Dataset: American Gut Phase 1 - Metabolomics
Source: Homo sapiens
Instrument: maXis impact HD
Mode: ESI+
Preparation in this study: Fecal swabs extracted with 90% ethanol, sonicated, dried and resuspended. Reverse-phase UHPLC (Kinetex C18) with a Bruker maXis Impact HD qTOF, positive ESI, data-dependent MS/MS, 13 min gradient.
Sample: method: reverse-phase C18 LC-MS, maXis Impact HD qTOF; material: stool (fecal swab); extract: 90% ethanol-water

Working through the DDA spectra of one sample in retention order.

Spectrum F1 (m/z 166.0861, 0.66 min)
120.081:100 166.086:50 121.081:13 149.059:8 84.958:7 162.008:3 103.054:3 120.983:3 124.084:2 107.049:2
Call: Putatively Phenylalanine (C9H11NO2, [M+H]+): c1cccc(CC(N)C(=O)O)c1. Class: Carboxylic acids and derivatives.
Peaks: 103.054 C8H7+ loss of CH5NO2; 107.049 C7H7O+ loss of C2H5NO; 120.081 C8H10N+ loss of CH2O2; 149.059 C9H9O2+ loss of NH3; 166.086 C9H12NO2+ (precursor)

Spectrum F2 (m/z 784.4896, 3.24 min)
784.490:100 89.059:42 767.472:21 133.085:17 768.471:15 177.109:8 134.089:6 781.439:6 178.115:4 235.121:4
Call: C34H70O18, seen as [M+NH4]+; assigned to HO-PEG17-OH, OCCOCCOCCOCCOCCOCCOCCOCCOCCOCCOCCOCCOCCOCCOCCOCCOCCO. Class: Organooxygen compounds.
Possible structures for C34H70O18 [M+NH4]+ (probability): 0.99 HO-PEG17-OH, OCCOCCOCCOCCOCCOCCOCCOCCOCCOCCOCCOCCOCCOCCOCCOCCOCCO; 0.01 not listed
Peaks: 89.059 C4H9O2+ (piece *CCOCCO); 784.490 C34H74NO18+ (precursor)

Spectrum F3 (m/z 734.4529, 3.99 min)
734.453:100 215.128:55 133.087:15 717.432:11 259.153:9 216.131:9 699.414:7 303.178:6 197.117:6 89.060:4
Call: C33H68NO16+; most likely C33H64O16 as [M+NH4]+. No structure assigned.
Possible structures for C33H64O16 [M+NH4]+ (probability): 0.19 O=C(O)CCCCCCCC(=O)OCCOCCOCCOCCOCCOCCOCCOCCOCCOCCOCCOCCO (in silico); 0.81 not listed
Peaks: 89.060 C4H9O2+; 197.117 C11H17O3+; 215.128 C11H19O4+; 259.153 C13H23O5+; 699.414 C33H63O15+ loss of H2O + NH3; 734.453 C33H68NO16+ (precursor)

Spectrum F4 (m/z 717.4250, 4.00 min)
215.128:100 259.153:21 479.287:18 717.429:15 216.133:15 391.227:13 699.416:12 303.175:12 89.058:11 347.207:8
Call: C33H65O16+; most likely C33H64O16 as [M+H]+. No structure assigned.
Possible structures for C33H64O16 [M+H]+ (probability): 0.21 O=C(O)CCCCCCCC(=O)OCCOCCOCCOCCOCCOCCOCCOCCOCCOCCOCCOCCO (in silico); 0.79 not listed
Peaks: 215.128 C11H19O4+; 259.153 C13H23O5+; 303.175 C22H23O+; 347.207 C17H31O7+; 391.227 C26H31O3+; 479.287 C23H43O10+; 699.416 C33H63O15+ loss of H2O; 717.429 C33H65O16+ (precursor)

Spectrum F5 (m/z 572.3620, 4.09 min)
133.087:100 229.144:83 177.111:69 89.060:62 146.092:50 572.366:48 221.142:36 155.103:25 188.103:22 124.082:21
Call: Ion formula C26H54NO12+; adduct and structure open.
Peaks: 89.060 C4H9O2+; 221.142 C13H19NO2+•; 229.144 C12H21O4+; 572.366 C26H54NO12+ (precursor)

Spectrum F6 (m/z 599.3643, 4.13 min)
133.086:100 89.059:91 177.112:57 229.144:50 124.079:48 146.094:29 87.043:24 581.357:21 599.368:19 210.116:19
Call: Ion formula C28H55O13+; adduct and structure open.
Possible structures for C28H58O15 [M+H-2H2O]+ (probability): 0.30 HO-PEG14-OH, OCCOCCOCCOCCOCCOCCOCCOCCOCCOCCOCCOCCOCCOCCO; 0.70 not listed
Peaks: 87.043 C4H7O2+; 89.059 C4H9O2+; 229.144 C12H21O4+; 599.368 C28H55O13+ (precursor)

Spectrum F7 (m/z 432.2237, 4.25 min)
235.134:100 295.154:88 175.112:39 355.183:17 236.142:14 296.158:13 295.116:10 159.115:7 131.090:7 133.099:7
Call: C20H34NO9+; most likely C20H30O9 as [M+NH4]+. No structure assigned. Class: Carboxylic acids and derivatives.
Possible structures for C20H30O9 [M+NH4]+ (probability): 0.13 C=C(CCOC(C)=O)CC1CC(OC(C)=O)C(OC(C)=O)C(CCOC(C)=O)O1; 0.03 CC(=O)OC(C)C(OC(C)=O)C(OC(C)=O)C(CCC1CCCC1=O)OC(C)=O (in silico); 0.84 not listed
Peaks: 175.112 C12H15O+; 235.134 C14H19O3+; 236.142 C17H18N+; 295.154 C16H23O5+

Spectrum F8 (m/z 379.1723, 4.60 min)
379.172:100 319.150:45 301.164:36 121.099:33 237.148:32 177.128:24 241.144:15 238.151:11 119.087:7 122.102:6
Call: C18H28NaO7+; most likely C18H28O7 as [M+Na]+. No structure assigned. Class: Carboxylic acids and derivatives.
Peaks: 177.128 C12H17O+; 237.148 C14H21O3+; 241.144 C13H21O4+; 301.164 C15H25O6+ loss of C3H3NaO; 319.150 C16H24NaO5+ loss of C2H4O2; 379.172 C18H28NaO7+ (precursor)

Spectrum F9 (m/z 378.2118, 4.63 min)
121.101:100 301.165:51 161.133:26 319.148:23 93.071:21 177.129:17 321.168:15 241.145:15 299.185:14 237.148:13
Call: C17H32NO8+; most likely C17H28O8 as [M+NH4]+. No structure assigned. Class: Carboxylic acids and derivatives.
Possible structures for C17H28O8 [M+NH4]+ (probability): 0.14 [5-acetyloxy-3,3-bis(2-acetyloxyethyl)pentyl] acetate, CC(=O)OCCC(CCOC(C)=O)(CCOC(C)=O)CCOC(C)=O; 0.11 4,6,8-triacetyloxynonan-2-yl acetate, CC(=O)OC(C)CC(CC(CC(C)OC(C)=O)OC(C)=O)OC(C)=O; 0.06 [(2R,3R,4R,5S)-3,4,5-triacetyloxynonan-2-yl] acetate, CCCCC(OC(C)=O)C(OC(C)=O)C(OC(C)=O)C(C)OC(C)=O; 0.03 CC(=O)OCC(CCCCCC(COC(C)=O)OC(C)=O)OC(C)=O (in silico); 0.66 not listed
Peaks: 121.101 C9H13+; 161.133 C12H17+; 237.148 C14H21O3+; 241.145 C16H19NO+•; 299.185 C16H27O5+ loss of CH5NO3; 301.165 C15H25O6+ loss of C2H7NO2

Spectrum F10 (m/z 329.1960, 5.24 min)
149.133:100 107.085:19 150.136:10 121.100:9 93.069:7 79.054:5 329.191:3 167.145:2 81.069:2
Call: C17H29O6+; most likely C17H28O6 as [M+H]+. No structure assigned. Class: Carboxylic acids and derivatives.
Peaks: 79.054 C6H7+; 93.069 C7H9+; 107.085 C8H11+; 121.100 C9H13+; 149.133 C11H17+; 329.191 C17H29O6+ (precursor)

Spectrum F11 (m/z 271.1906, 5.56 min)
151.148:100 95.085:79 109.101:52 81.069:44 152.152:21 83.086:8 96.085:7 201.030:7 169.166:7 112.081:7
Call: C15H27O4+; most likely C15H26O4 as [M+H]+. No structure assigned.
Possible structures for C15H26O4 [M+H]+ (probability): 0.08 [(Z)-2-acetyloxyundec-5-enyl] acetate, CCCCCC=CCCC(COC(C)=O)OC(C)=O; 0.04 CC(=O)OCCC1C(C)(C)CCCC1(C)OC(C)=O; 0.03 CCCCCC=CCC(CCOC(C)=O)OC(C)=O (in silico); 0.85 not listed
Peaks: 81.069 C6H9+; 83.086 C6H11+; 95.085 C7H11+; 109.101 C8H13+; 151.148 C11H19+

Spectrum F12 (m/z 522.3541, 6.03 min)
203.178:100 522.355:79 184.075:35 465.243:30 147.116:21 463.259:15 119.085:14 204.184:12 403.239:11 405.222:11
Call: Ion formula C26H53NO7P+; adduct and structure open. Class: Glycerophospholipids.
Peaks: 119.085 C9H11+; 147.116 C11H15+; 184.075 C12H10NO+; 203.178 C15H23+; 522.355 C26H53NO7P+ (precursor)

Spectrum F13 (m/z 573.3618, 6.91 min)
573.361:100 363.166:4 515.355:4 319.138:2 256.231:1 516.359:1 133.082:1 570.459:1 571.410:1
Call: C28H54NaO10+; most likely C28H54O10 as [M+Na]+. No structure assigned.
Possible structures for C28H54O10 [M+Na]+ (probability): 0.22 CCCCCCCCCCCCCC(=O)OCCOCCOCCOCCOCCOCCOCC(=O)O (in silico); 0.78 not listed
Peaks: 319.138 C14H23O8+; 363.166 C16H27O9+; 573.361 C28H54NaO10+ (precursor)

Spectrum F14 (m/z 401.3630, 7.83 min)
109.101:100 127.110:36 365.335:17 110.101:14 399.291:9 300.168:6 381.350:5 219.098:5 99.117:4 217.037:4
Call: Ion formula C24H49O4+; adduct and structure open. This ion alone may not settle the call.
Peaks: 99.117 C7H15+; 109.101 C8H13+

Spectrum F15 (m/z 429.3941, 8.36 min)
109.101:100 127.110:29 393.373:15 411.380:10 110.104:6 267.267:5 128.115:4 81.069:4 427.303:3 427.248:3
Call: C26H53O4+; most likely C26H52O4 as [M+H]+. No structure assigned. Class: Fatty Acyls.
Peaks: 109.101 C8H13+; 267.267 C18H35O+; 393.373 C26H49O2+ loss of 2 H2O; 411.380 C26H51O3+ loss of H2O

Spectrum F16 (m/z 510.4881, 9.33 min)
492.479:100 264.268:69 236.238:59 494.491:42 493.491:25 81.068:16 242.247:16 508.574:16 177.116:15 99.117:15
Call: Level 3: Cer 32:1;O2 | C32H63NO3 | [M+H]+.
Peaks: 99.117 C7H15+; 236.238 C16H30N+; 242.247 C15H32NO+; 264.268 C18H34N+; 492.479 C32H62NO2+ loss of H2O

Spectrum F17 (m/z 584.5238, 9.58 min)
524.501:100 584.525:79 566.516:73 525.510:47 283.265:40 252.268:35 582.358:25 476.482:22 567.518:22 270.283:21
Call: Ion formula C35H70NO5+; adduct and structure open.
Peaks: 252.268 C17H34N+; 476.482 C32H62NO+; 524.501 C33H66NO3+ loss of C2H4O2; 566.516 C35H68NO4+ loss of H2O; 584.525 C35H70NO5+ (precursor)
